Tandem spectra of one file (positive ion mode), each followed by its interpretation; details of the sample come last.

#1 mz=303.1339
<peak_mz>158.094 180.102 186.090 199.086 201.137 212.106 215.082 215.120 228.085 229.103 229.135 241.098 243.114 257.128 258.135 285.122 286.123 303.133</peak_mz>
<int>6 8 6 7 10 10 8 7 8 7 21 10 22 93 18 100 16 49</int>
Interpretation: C16H19N2O4+; most likely C16H18N2O4 as [M+H]+. No structure assigned. (p = 0.91). Elutes at 3.4 min.
Ranked candidates for C16H18N2O4 [M+H]+: C=CC1=C(C)C(=CC2=C(C)C(CCC(=O)O)C(=O)N2)NC1=O (38%) | C=CC1=C(C)C(=O)NC1=CC1=C(C)C(CCC(=O)O)C(=O)N1 (35%) | other (27%)
Peak formulas, by exact mass: 180.102 C10H14NO2+ | 199.086 C12H11N2O+ | 212.106 C14H14NO+ (loss of C2H5NO3) | 215.082 C12H11N2O2+ (loss of C4H8O2) | 243.114 C14H15N2O2+ (loss of C2H4O2) | 257.128 C15H17N2O2+ (loss of CH2O2) | 285.122 C16H17N2O3+ (loss of H2O) | 303.133 C16H19N2O4+ precursor

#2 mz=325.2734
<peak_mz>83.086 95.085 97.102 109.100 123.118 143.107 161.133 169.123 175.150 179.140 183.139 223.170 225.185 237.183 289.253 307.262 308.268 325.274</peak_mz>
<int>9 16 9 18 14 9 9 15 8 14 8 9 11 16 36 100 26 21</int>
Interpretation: Ion formula C20H37O3+; adduct and structure open. (p = 1.00). Elutes at 6.1 min.
Peak formulas, by exact mass: 83.086 C6H11+ | 95.085 C7H11+ | 97.102 C7H13+ | 109.100 C8H13+ | 143.107 C8H15O2+ | 161.133 C12H17+ | 169.123 C10H17O2+ | 223.170 C14H23O2+ | 225.185 C14H25O2+ | 289.253 C20H33O+ (loss of 2 H2O) | 307.262 C20H35O2+ (loss of H2O)

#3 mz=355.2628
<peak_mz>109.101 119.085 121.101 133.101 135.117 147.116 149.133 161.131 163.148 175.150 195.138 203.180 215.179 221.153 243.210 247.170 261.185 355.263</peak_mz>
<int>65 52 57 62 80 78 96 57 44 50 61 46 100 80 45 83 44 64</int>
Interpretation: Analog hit: ChenoDeoxyCholic acid | CC(CCC(=O)O)C1CCC2C3C(O)CC4CC(O)CCC4(C)C3CCC12C | [M+H-2H2O]+ | delta -2.0157 | -H2. (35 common, 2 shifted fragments) That gives C24H35O2+. The link is tentative. Elutes at 5.4 min.
Peak formulas, by exact mass: 109.101 C8H13+ | 119.085 C9H11+ | 121.101 C9H13+ | 135.117 C10H15+ | 149.133 C11H17+ | 161.131 C12H17+ | 163.148 C12H19+ | 195.138 C12H19O2+ | 203.180 C15H23+ | 215.179 C16H23+ | 221.153 C14H21O2+ | 243.210 C18H27+ | 247.170 C16H23O2+ | 261.185 C17H25O2+ (loss of C7H10) | 355.263 C24H35O2+ precursor

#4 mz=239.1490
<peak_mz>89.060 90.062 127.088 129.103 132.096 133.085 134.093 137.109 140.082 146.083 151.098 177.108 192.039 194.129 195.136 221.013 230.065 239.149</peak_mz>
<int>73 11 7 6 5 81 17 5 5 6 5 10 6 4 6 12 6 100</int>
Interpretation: C10H23O6+; most likely C10H22O6 as [M+H]+. No structure assigned. (p = 0.94). Elutes at 1.7 min.
Ranked candidates for C10H22O6 [M+H]+: pentaethylene glycol, OCCOCCOCCOCCOCCO (42%) | other (58%)
Peak formulas, by exact mass: 89.060 C4H9O2+ | 239.149 C10H23O6+ precursor

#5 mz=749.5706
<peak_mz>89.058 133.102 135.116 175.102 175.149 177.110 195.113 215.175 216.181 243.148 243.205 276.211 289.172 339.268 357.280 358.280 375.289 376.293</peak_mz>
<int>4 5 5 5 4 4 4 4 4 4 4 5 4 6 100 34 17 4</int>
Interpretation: Ion formula C48H77O6+; adduct and structure open. (p = 0.96). Elutes at 5.0 min.
Peak formulas, by exact mass: 135.116 C10H15+ | 339.268 C24H35O+ | 357.280 C24H37O2+ | 375.289 C24H39O3+

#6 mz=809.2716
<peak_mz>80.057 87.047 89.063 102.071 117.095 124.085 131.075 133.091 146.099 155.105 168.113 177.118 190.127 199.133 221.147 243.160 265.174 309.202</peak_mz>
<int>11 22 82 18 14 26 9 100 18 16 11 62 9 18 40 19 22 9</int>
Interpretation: No annotation. Elutes at 4.3 min.

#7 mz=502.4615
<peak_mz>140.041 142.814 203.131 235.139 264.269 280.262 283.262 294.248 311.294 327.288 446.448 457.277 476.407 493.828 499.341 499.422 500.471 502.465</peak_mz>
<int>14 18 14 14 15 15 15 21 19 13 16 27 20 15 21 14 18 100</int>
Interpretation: Cer 18:1;O2/15:2, C33H61NO3, [M+H-H2O]+; ceramide by its class-specific fragments. Double-bond positions are not determined. Elutes at 9.5 min.
Peak formulas, by exact mass: 203.131 C13H17NO+• | 264.269 C18H34N+ | 283.262 C18H35O2+ | 311.294 C20H39O2+ | 502.465 C33H60NO2+ precursor

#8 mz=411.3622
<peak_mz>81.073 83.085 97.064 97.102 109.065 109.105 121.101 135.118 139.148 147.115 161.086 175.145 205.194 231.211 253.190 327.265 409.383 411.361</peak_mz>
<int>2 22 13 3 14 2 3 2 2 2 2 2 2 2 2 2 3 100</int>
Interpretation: C29H47O+; most likely C29H46O as [M+H]+. No structure assigned. Likely class: Steroids and steroid derivatives. (p = 0.93). Elutes at 9.7 min.
Ranked candidates for C29H46O [M+H]+: Stigmasta-4,22-dien-3-one, CCC(C=CC(C)C1CCC2C3CCC4=CC(=O)CCC4(C)C3CCC12C)C(C)C (49%) | C=C(C)C(C)(C)CCC(C)C1CCC2C3CCC4=CC(=O)CCC4(C)C3CCC12C (4%) | CCC(=CCC(C)C)C(C)C1CCC2C3CCC4=CC(=O)CCC4(C)C3CCC12C (4%) | other (43%)
Peak formulas, by exact mass: 83.085 C6H11+ | 97.064 C6H9O+ | 97.102 C7H13+ | 109.065 C7H9O+ | 121.101 C9H13+ | 135.118 C10H15+ | 139.148 C10H19+ | 205.194 C15H25+ | 231.211 C17H27+ | 411.361 C29H47O+ precursor

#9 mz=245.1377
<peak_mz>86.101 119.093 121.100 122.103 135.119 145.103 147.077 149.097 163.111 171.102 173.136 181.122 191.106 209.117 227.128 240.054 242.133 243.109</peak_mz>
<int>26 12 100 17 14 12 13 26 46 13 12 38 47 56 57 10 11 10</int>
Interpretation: Ion formula C12H21O5+; adduct and structure open. (p = 0.94). Elutes at 2.6 min.
Peak formulas, by exact mass: 121.100 C9H13+ | 149.097 C10H13O+ (loss of C2H8O4) | 163.111 C11H15O+ (loss of CH6O4) | 171.102 C9H15O3+ (loss of C3H6O2) | 181.122 C11H17O2+ (loss of CH2O2 + H2O) | 191.106 C12H15O2+ (loss of 3 H2O) | 209.117 C12H17O3+ (loss of 2 H2O) | 227.128 C12H19O4+ (loss of H2O)

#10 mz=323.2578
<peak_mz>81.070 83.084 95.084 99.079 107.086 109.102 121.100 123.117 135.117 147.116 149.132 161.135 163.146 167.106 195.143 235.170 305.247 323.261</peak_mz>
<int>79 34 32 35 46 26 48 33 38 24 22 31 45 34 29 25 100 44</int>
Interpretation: Ion formula C20H35O3+; adduct and structure open. (p = 1.00). Elutes at 5.9 min.
Peak formulas, by exact mass: 81.070 C6H9+ | 107.086 C8H11+ | 121.100 C9H13+ | 123.117 C9H15+ | 135.117 C10H15+ | 147.116 C11H15+ | 149.132 C11H17+ | 167.106 C10H15O2+ | 235.170 C15H23O2+ (loss of C5H12O) | 305.247 C20H33O2+ (loss of H2O) | 323.261 C20H35O3+ precursor

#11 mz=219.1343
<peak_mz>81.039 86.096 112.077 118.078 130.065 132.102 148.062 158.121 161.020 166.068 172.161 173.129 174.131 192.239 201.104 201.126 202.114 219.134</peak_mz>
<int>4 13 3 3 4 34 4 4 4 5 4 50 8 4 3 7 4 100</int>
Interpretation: C9H19N2O4+; most likely C9H18N2O4 as [M+H]+. No structure assigned. Likely class: Carboxylic acids and derivatives. (p = 0.98). Elutes at 0.7 min.
Ranked candidates for C9H18N2O4 [M+H]+: Serylleucine, CC(C)CC(NC(=O)C(N)CO)C(=O)O (21%) | CC(C)CC(NC(=O)C(O)CN)C(=O)O (21%) | other (58%)
Peak formulas, by exact mass: 86.096 C5H12N+ | 130.065 C9H8N+ (loss of H11NO4) | 132.102 C6H14NO2+ (loss of C3H5NO2) | 173.129 C8H17N2O2+ (loss of CH2O2) | 219.134 C9H19N2O4+ precursor

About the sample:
Organism: Homo sapiens
Acquired on: maXis
Study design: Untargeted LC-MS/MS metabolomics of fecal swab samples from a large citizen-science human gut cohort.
Material: feces
Extract: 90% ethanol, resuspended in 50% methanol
Project: AmericanGut3K dataset
Repository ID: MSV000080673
